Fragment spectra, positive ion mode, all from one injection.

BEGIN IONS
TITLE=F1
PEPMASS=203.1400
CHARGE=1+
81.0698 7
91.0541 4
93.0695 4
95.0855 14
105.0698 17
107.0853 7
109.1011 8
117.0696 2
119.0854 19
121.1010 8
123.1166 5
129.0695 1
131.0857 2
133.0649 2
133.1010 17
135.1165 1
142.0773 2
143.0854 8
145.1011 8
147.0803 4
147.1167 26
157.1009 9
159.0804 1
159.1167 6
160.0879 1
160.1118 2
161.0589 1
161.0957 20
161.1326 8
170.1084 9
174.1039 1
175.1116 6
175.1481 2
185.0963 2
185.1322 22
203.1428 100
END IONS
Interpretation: The ion is C14H19O+. (p = 0.92). Observed at 623 s.
Peaks:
203.1428 C14H19O+ precursor
185.1322 C14H17+
175.1481 C13H19+
175.1116 C12H15O+
170.1084 C13H14+•
161.1326 C12H17+
161.0957 C11H13O+
159.1167 C12H15+
159.0804 C11H11O+
157.1009 C12H13+
147.1167 C11H15+
147.0803 C10H11O+
145.1011 C11H13+
143.0854 C11H11+
135.1165 C10H15+
133.1010 C10H13+
133.0649 C9H9O+
131.0857 C10H11+
129.0695 C10H9+
123.1166 C9H15+
121.1010 C9H13+
119.0854 C9H11+
117.0696 C9H9+
109.1011 C8H13+
107.0853 C8H11+
105.0698 C8H9+
95.0855 C7H11+
93.0695 C7H9+
91.0541 C7H7+
81.0698 C6H9+

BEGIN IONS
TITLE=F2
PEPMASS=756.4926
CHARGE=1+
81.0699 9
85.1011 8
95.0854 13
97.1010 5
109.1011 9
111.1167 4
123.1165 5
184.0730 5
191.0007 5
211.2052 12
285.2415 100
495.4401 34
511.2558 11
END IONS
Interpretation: sulfoquinovosyldiacylglycerol; SQDG 14:0_14:0; C37H70O12S; [M+NH4]+. Observed at 623 s.
Peaks:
511.2558 C23H43O10S+
495.4401 C31H59O4+
285.2415 C17H33O3+
211.2052 C14H27O+
191.0007 C6H7O5S+
123.1165 C9H15+
111.1167 C8H15+
109.1011 C8H13+
97.1010 C7H13+
95.0854 C7H11+
85.1011 C6H13+
81.0699 C6H9+

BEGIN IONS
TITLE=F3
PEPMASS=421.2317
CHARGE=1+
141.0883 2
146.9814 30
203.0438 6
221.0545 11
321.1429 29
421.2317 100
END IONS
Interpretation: Ion C18H39NaO7P+, likely [M+Na]+ of C18H39O7P; structure open. (p = 1.00). Observed at 624 s.
Structure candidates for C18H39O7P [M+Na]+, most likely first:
Tri(butoxyethyl)phosphate, CCCCOCCOP(=O)(OCCOCCCC)OCCOCCCC, p=0.17
something else, p=0.83
Peaks:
421.2317 C18H39NaO7P+ precursor
321.1429 C12H27NaO6P+
221.0545 C6H15NaO5P+
203.0438 C6H13NaO4P+
146.9814 C2H5NaO4P+
141.0883 C6H14NaO2+
